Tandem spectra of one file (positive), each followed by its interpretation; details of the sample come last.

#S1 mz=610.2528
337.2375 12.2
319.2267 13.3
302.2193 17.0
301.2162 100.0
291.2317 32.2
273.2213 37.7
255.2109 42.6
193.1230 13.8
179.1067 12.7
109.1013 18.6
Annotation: Ion C26H44NO13S+, likely [M+NH4]+ of C26H40O13S; structure open. Class: Prenol lipids. Elutes at 3.5 min.
Fragment ions: 109.1013 C8H13+ | 179.1067 C11H15O2+ | 193.1230 C12H17O2+ | 255.2109 C19H27+ | 273.2213 C19H29O+ | 291.2317 C19H31O2+ | 301.2162 C20H29O2+ | 319.2267 C20H31O3+ | 337.2375 C20H33O4+

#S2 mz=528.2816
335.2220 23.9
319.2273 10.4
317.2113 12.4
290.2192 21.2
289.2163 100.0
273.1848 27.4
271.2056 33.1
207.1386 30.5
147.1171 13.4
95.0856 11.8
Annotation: Ion C26H42NO10+, likely [M+NH4]+ of C26H38O10; structure open. Elutes at 4.0 min.
Fragment ions: 95.0856 C7H11+ | 147.1171 C11H15+ | 207.1386 C13H19O2+ | 271.2056 C19H27O+ | 273.1848 C18H25O2+ | 289.2163 C19H29O2+ | 317.2113 C20H29O3+ | 319.2273 C20H31O3+ | 335.2220 C20H31O4+

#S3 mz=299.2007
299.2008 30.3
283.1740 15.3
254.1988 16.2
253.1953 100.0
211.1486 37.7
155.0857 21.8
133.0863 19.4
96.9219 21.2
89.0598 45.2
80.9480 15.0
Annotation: Ion formula C20H27O2+; adduct and structure open. Elutes at 5.1 min.
Fragment ions: 155.0857 C12H11+ | 211.1486 C16H19+ | 253.1953 C19H25+ | 299.2008 precursor

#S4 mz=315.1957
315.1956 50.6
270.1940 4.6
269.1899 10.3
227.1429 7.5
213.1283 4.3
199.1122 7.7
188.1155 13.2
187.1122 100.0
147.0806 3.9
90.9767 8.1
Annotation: Level 2: 1,4a-dimethyl-9-oxo-7-propan-2-yl-3,4,10,10a-tetrahydro-2H-phenanthrene-1-carboxylic acid | C20H26O3 | [M+H]+ | CC(C)c1ccc2c(c1)C(=O)CC1C(C)(C(=O)O)CCCC21C. Elutes at 5.2 min.
Fragment ions: 147.0806 C10H11O+ | 187.1122 C13H15O+ | 199.1122 C14H15O+ | 213.1283 C15H17O+ | 227.1429 C16H19O+ | 269.1899 C19H25O+ | 315.1956 precursor

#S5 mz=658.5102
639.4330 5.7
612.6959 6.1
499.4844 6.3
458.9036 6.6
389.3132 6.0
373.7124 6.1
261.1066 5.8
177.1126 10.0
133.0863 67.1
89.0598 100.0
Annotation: Ion C33H72NO11+, likely [M+NH4]+ of C33H68O11; structure open. Class: Organooxygen compounds. Elutes at 6.2 min.
Fragment ions: 89.0598 C4H9O2+ | 133.0863 C6H13O3+ | 177.1126 C8H17O4+
Possible structures for C33H68O11 [M+NH4]+ (probability): C13-Alcohol-10-ethoxylate, CCCCCCCCCCCCCOCCOCCOCCOCCOCCOCCOCCOCCOCCOCCO: 30% | CC(C)CCCCCCCCCCOCCOCCOCCOCCOCCOCCOCCOCCOCCOCCO: 4% | none of these: 66%

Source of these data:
Organism: Mus musculus
Instrument: Q Exactive
Preparation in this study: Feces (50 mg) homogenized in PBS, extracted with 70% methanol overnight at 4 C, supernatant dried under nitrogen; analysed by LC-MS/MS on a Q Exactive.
Sample: treatment: mono-colonized with Prevotella disiens; material: feces
Title: Mono-Colonized GF Reporter Mice
MassIVE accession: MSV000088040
